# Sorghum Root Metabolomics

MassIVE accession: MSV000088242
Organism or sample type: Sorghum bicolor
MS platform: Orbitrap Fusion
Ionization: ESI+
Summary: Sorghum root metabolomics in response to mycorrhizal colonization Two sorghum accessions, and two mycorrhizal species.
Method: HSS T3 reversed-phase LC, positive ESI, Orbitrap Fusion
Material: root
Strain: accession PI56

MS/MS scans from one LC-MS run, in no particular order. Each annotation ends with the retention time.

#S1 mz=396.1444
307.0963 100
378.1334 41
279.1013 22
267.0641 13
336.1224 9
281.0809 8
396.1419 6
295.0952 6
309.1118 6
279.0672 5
Composition C22H22NO6+; not identified further. It comes off at 531 s.

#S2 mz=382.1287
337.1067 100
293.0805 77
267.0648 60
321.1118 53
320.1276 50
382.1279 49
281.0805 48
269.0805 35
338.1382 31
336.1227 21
Composition C21H20NO6+; not identified further. It comes off at 535 s.

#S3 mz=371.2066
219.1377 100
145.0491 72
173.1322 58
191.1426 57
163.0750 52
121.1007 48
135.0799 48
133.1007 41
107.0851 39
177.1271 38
Ion C19H31O7+, likely [M+H]+ of C19H30O7; structure open. It comes off at 527 s.

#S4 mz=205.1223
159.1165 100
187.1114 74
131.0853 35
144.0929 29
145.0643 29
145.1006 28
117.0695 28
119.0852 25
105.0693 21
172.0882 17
Composition C13H17O2+; not identified further. It comes off at 470 s.

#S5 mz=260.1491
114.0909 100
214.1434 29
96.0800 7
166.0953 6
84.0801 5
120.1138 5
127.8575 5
Ion C12H22NO5+, likely [M+H]+ of C12H21NO5; structure open. It comes off at 480 s.
Chance of each structure for C12H21NO5 [M+H]+: 6-(5-carboxypentylamino)-6-oxohexanoic acid, O=C(O)CCCCCNC(=O)CCCCC(=O)O (46%) | 6-(6-aminohexanoyloxy)-6-oxohexanoic acid, NCCCCCC(=O)OC(=O)CCCCC(=O)O (7%) | something else (47%)

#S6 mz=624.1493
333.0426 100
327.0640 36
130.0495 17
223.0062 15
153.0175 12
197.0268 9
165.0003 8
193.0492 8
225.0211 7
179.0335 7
Composition C26H30N3O13S+; not identified further. Class: Carboxylic acids and derivatives. It comes off at 542 s.

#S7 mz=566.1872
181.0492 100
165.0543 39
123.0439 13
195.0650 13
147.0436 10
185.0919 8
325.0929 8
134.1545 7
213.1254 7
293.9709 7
Composition C26H32NO13+; not identified further. It comes off at 522 s.

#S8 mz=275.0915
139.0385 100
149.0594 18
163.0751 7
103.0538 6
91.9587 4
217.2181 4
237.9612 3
Ion C15H15O5+, likely [M+H]+ of C15H14O5; structure open. Class: Flavonoids. It comes off at 549 s.
Chance of each structure for C15H14O5 [M+H]+: Luteoliflavan, Oc1cc(O)c2c(c1)OC(c1ccc(O)c(O)c1)CC2 (12%) | Afzelechin, Oc1ccc(C2Oc3cc(O)cc(O)c3CC2O)cc1 (12%) | something else (76%)

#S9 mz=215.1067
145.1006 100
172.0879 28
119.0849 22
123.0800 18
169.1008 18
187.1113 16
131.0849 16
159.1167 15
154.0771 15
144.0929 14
Composition C14H15O2+; not identified further. It comes off at 535 s.

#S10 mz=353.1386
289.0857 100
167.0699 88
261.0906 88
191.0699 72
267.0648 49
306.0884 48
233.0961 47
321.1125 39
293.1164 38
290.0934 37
Composition C21H21O5+; not identified further. It comes off at 565 s.

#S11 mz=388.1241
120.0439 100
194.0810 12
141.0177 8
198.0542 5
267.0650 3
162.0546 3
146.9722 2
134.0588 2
Composition C16H22NO10+; not identified further. It comes off at 477 s.

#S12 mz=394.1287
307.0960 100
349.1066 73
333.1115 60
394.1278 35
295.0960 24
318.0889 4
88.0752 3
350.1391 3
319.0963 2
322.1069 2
Tentative composition C22H20NO6+. It comes off at 534 s.

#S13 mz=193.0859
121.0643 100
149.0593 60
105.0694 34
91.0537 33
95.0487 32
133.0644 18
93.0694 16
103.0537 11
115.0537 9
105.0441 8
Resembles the [M+H-H2O]+ spectrum of Genipin (COC(=O)C1=COC(O)C2C(CO)=CCC12, m/z 209.0808); the precursor differs by -O. That gives C11H13O3+. Treat the relationship as a lead only. It comes off at 539 s.

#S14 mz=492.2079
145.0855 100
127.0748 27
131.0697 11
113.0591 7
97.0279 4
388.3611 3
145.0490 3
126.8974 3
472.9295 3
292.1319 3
Ion C21H34NO12+, likely [M+NH4]+ of C21H30O12; structure open. It comes off at 595 s.

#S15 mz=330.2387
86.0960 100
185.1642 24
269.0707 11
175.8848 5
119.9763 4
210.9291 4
Composition C16H32N3O4+; not identified further. It comes off at 469 s.
Chance of each structure for C16H31N3O4 [M+H]+: CCCCC(CN(O)C=O)C(=O)NC(C(=O)N(C)C)C(C)(C)C (18%) | Leu-Val-Val, CC(C)CC(N)C(=O)NC(C(=O)NC(C(=O)O)C(C)C)C(C)C (11%) | Ile-Val-Val, CCC(C)C(N)C(=O)NC(C(=O)NC(C(=O)O)C(C)C)C(C)C (9%) | Val-Ile-Val, CCC(C)C(NC(=O)C(N)C(C)C)C(=O)NC(C(=O)O)C(C)C (6%) | something else (56%)

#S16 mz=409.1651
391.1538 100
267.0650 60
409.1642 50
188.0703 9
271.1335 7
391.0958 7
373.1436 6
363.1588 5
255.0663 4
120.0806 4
Composition C24H25O6+; not identified further. It comes off at 575 s.

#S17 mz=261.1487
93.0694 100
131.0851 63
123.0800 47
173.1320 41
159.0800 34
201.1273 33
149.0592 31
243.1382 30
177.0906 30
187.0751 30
Ion C16H21O3+, likely [M+H]+ of C16H20O3; structure open. It comes off at 598 s.

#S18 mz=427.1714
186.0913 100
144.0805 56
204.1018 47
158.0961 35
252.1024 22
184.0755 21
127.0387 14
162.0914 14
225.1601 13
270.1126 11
Composition C19H27N2O9+; not identified further. This ion alone may not settle the call. It comes off at 598 s.

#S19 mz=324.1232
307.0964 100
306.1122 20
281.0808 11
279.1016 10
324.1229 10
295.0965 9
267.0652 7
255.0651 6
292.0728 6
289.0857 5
Composition C19H18NO4+; not identified further. It comes off at 525 s.

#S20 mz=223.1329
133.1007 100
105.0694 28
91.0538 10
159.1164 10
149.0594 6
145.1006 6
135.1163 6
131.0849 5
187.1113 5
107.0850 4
Composition C13H19O3+; not identified further. It comes off at 544 s.

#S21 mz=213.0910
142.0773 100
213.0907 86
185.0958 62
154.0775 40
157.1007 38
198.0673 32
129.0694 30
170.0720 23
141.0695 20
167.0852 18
Composition C14H13O2+; not identified further. It comes off at 581 s.

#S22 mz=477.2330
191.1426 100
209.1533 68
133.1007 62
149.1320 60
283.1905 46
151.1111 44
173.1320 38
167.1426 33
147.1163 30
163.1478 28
Tentative composition C22H37O11+. It comes off at 573 s.

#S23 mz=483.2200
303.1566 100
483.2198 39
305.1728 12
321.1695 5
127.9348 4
Ion C22H36NaO10+, likely [M+Na]+ of C22H36O10; structure open. It comes off at 585 s.

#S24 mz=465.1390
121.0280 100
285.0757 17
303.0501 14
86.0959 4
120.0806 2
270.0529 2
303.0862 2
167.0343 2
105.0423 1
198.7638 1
Ion C22H25O11+, likely [M+H]+ of C22H24O11; structure open. It comes off at 554 s.

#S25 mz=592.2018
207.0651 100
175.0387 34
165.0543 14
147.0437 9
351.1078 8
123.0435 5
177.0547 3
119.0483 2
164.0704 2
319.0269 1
Composition C28H34NO13+; not identified further. It comes off at 554 s.
Chance of each structure for C28H30O13 [M+NH4]+: COC(=O)C1(O)CC(O)C(OC(=O)C=Cc2cc(OC)c(O)c(OC)c2)C(OC(=O)C=Cc2ccc(O)c(O)c2)C1 (7%) | COC(=O)C1(O)CC(O)C(OC(=O)C=Cc2ccc(O)c(O)c2)C(OC(=O)C=Cc2cc(OC)c(O)c(OC)c2)C1 (4%) | COC(=O)C1(O)CC(OC(=O)C=Cc2ccc(O)c(O)c2)C(O)C(OC(=O)C=Cc2cc(OC)c(O)c(OC)c2)C1 (3%) | something else (86%)

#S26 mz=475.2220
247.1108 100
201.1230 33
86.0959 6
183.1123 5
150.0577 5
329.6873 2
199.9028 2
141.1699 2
Composition C20H35N4O7S+; not identified further. Class: Polypeptides. It comes off at 512 s.

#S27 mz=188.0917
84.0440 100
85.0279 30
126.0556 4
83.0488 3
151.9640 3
Ion C8H14NO4+, likely [M+H]+ of C8H13NO4; structure open. It comes off at 490 s.

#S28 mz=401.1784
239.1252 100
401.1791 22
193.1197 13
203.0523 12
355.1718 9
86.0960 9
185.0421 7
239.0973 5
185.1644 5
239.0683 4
Ion C17H30NaO9+, likely [M+Na]+ of C17H30O9; structure open. It comes off at 536 s.

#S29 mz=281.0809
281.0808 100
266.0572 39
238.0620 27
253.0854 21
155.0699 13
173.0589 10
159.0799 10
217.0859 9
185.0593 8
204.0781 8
Composition C17H13O4+; not identified further. It comes off at 544 s.

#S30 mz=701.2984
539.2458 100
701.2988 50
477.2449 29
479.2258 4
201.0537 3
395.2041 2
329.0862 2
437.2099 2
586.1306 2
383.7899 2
Ion C31H50NaO16+, likely [M+Na]+ of C31H50O16; structure open. It comes off at 580 s.

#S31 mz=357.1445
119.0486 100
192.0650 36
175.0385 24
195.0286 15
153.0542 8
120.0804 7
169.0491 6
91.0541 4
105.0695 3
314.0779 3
Ion C19H21N2O5+, likely [M+H]+ of C19H20N2O5; structure open. It comes off at 531 s.
Chance of each structure for C19H20N2O5 [M+H]+: NC(Cc1ccc(C(=O)NC(Cc2ccccc2)C(=O)O)cc1)C(=O)O (in silico) (14%) | something else (86%)

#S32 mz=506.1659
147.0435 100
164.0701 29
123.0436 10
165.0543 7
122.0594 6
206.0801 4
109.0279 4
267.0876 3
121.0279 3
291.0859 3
Composition C24H28NO11+; not identified further. It comes off at 498 s.

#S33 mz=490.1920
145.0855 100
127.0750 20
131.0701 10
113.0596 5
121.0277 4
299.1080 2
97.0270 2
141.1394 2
Ion C21H32NO12+, likely [M+NH4]+ of C21H28O12; structure open. It comes off at 590 s.

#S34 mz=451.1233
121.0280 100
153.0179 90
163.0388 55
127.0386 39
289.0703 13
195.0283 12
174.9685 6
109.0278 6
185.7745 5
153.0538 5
Ion C21H23O11+, likely [M+H]+ of C21H22O11; structure open. It comes off at 553 s.

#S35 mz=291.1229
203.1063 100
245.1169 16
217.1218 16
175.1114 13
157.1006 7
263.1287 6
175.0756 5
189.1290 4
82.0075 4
Ion C16H19O5+, likely [M+H]+ of C16H18O5; structure open. It comes off at 503 s.
Chance of each structure for C16H18O5 [M+H]+: Oidiolactone L, CC12CCCC3(C)c4cc(=O)occ4C(O)C(OC1=O)C23 (17%) | CC=CC12C(=O)OC3(C)OC4(C)OC(=O)C(=CC1C)C4C32 (6%) | something else (77%)

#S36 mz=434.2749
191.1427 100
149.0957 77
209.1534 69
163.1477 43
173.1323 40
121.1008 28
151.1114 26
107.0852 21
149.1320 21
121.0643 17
Ion C21H40NO8+, likely [M+NH4]+ of C21H36O8; structure open. It comes off at 517 s.
